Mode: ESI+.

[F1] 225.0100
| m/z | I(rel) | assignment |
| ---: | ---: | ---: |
| 61.029 | 3 |  |
| 85.028 | 6 | C4H5O2+ |
| 91.039 | 6 |  |
| 96.044 | 4 |  |
| 97.028 | 3 |  |
| 137.012 | 24 | C4H6KN2O+ (C3H4OS lost) |
| 145.050 | 4 |  |
| 146.996 | 14 | C5H4KN2O+ (C2H6OS lost) |
| 155.022 | 5 | C4H8KN2O2+ (C3H2S lost) |
| 165.007 | 100 | C5H6KN2O2+ (C2H4S lost) |
| 166.007 | 14 |  |
| 167.004 | 8 | C5H8KN2S+ (C2H2O2 lost) |
| 183.018 | 8 |  |
| 225.010 | 6 | C7H10KN2O2S+ (precursor) |
ID: Ion C7H10KN2O2S+, likely [M+K]+ of C7H10N2O2S; structure open. (p = 0.99). Retention time: 18 s.
Structure candidates for C7H10N2O2S [M+K]+, most likely first: Mafenide, NCc1ccc(S(N)(=O)=O)cc1 0.33; 5-ethyl-5-methyl-2-sulfanylidene-1,3-diazinane-4,6-dione, CCC1(C)C(=O)NC(=S)NC1=O 0.03; not listed 0.64

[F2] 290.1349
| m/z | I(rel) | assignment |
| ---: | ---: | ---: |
| 70.065 | 3 | C4H8N+ |
| 81.034 | 3 | C5H5O+ |
| 87.044 | 6 | C4H7O2+ |
| 111.044 | 5 | C6H7O2+ |
| 130.050 | 6 | C5H8NO3+ |
| 144.066 | 4 | C6H10NO3+ |
| 144.102 | 4 | C7H14NO2+ |
| 146.093 | 13 | C5H12N3O2+ |
| 160.133 | 76 | C8H18NO2+ |
| 200.103 | 7 | C8H14N3O3+ (C3H6O3 lost) |
| 272.113 | 3 |  |
| 272.124 | 7 | C11H18N3O5+ (H2O lost) |
| 274.128 | 3 |  |
| 290.135 | 100 | C11H20N3O6+ (precursor) |
ID: Best ion formula, uncertain: C11H20N3O6+. (p = 0.77). Retention time: 18 s.

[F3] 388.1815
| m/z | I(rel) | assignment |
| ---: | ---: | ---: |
| 81.034 | 26 | C5H5O+ |
| 84.081 | 21 |  |
| 85.029 | 100 | C4H5O2+ |
| 87.044 | 15 | C4H7O2+ |
| 97.028 | 44 | C5H5O2+ |
| 99.044 | 29 | C5H7O2+ |
| 109.029 | 34 | C6H5O2+ |
| 111.044 | 14 | C6H7O2+ |
| 127.039 | 56 | C6H7O3+ |
| 129.102 | 15 |  |
| 141.055 | 69 | C7H9O3+ |
| 145.050 | 64 | C6H9O4+ |
| 155.070 | 61 | C8H11O3+ |
| 159.065 | 29 | C7H11O4+ |
ID: The ion is C14H30NO11+. Class: Organooxygen compounds. (p = 0.99). Retention time: 21 s.

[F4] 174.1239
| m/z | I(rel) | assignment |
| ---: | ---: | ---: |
| 57.045 | 16 | C2H5N2+ |
| 71.061 | 18 | C3H7N2+ |
| 84.044 | 73 | C4H6NO+ (C3H10N2O lost) |
| 87.044 | 26 | C4H7O2+ (C3H9N3 lost) |
| 88.039 | 8 | C3H6NO2+ (C4H10N2 lost) |
| 104.071 | 16 | C4H10NO2+ (C3H6N2 lost) |
| 128.071 | 18 | C6H10NO2+ (CH6N2 lost) |
| 130.050 | 39 |  |
| 130.087 | 39 | C6H12NO2+ (CH4N2 lost) |
| 131.034 | 6 |  |
| 134.045 | 8 |  |
| 143.082 | 7 | C6H11N2O2+ (CH5N lost) |
| 156.066 | 19 |  |
| 174.124 | 100 | C7H16N3O2+ (precursor) |
ID: Ion C7H16N3O2+, likely [M+H]+ of C7H15N3O2; structure open. (p = 0.93). Retention time: 22 s.
Structure candidates for C7H15N3O2 [M+H]+, most likely first: CN=C(NC)NCCCC(=O)O (in silico) 0.21; not listed 0.79

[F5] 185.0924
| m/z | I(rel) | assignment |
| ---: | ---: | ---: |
| 70.065 | 2 |  |
| 112.076 | 23 | C6H10NO+ (C2H3NO2 lost) |
| 125.071 | 3 |  |
| 126.055 | 2 |  |
| 128.071 | 3 |  |
| 138.055 | 4 | C7H8NO2+ (CH5NO lost) |
| 140.071 | 100 | C7H10NO2+ (CH3NO lost) |
| 141.074 | 5 |  |
| 149.071 | 6 | C8H9N2O+ (2 H2O lost) |
| 167.082 | 11 | C8H11N2O2+ (H2O lost) |
| 168.066 | 3 |  |
| 185.092 | 9 | C8H13N2O3+ (precursor) |
ID: The ion is C8H13N2O3+. (p = 0.98). Retention time: 23 s.

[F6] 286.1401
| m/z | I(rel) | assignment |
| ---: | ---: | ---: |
| 70.065 | 15 | C4H8N+ |
| 116.071 | 23 | C5H10NO2+ |
| 140.071 | 32 | C7H10NO2+ |
| 142.087 | 11 | C7H12NO2+ |
| 143.082 | 12 | C6H11N2O2+ |
| 160.097 | 12 | C7H14NO3+ |
| 171.076 | 12 | C7H11N2O3+ |
| 197.093 | 14 | C9H13N2O3+ (C3H7NO2 lost) |
| 199.108 | 19 | C9H15N2O3+ (C3H5NO2 lost) |
| 211.108 | 88 | C10H15N2O3+ (C2H5NO2 lost) |
| 241.118 | 31 | C11H17N2O4+ (CH3NO lost) |
| 252.087 | 15 |  |
| 269.113 | 100 | C12H17N2O5+ (NH3 lost) |
| 286.140 | 15 | C12H20N3O5+ (precursor) |
ID: Best ion formula, uncertain: C12H20N3O5+. (p = 0.78). Retention time: 23 s.

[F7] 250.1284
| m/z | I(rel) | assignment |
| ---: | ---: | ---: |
| 60.045 | 10 | C2H6NO+ |
| 84.044 | 34 | C4H6NO+ |
| 96.044 | 7 | C5H6NO+ |
| 101.060 | 7 | C5H9O2+ |
| 126.055 | 100 | C6H8NO2+ |
| 127.058 | 8 |  |
| 136.062 | 7 |  |
| 138.055 | 27 | C7H8NO2+ |
| 144.066 | 27 | C6H10NO3+ |
| 150.091 | 14 | C9H12NO+ |
| 152.071 | 8 | C8H10NO2+ (C2H10O4 lost) |
| 168.066 | 9 | C8H10NO3+ (C2H10O3 lost) |
| 186.076 | 23 | C8H12NO4+ (C2H8O2 lost) |
| 204.087 | 22 | C8H14NO5+ (C2H6O lost) |
ID: The ion is C10H20NO6+. (p = 1.00). Retention time: 27 s.

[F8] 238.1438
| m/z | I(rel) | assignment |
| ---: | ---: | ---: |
| 55.055 | 9 | C4H7+ |
| 81.034 | 3 | C5H5O+ |
| 83.049 | 3 | C5H7O+ |
| 101.060 | 15 | C5H9O2+ |
| 102.091 | 5 | C5H12NO+ |
| 120.081 | 7 | C8H10N+ |
| 122.060 | 7 | C7H8NO+ |
| 138.055 | 3 | C7H8NO2+ |
| 138.092 | 26 | C8H12NO+ |
| 140.071 | 4 | C7H10NO2+ (C6H10O lost) |
| 152.071 | 3 | C8H10NO2+ (C5H10O lost) |
| 192.066 | 6 |  |
| 222.113 | 7 | C12H16NO3+ (CH4 lost) |
| 238.144 | 100 | C13H20NO3+ (precursor) |
ID: Ion C13H20NO3+, likely [M+H]+ of C13H19NO3; structure open. (p = 0.73). Retention time: 30 s.

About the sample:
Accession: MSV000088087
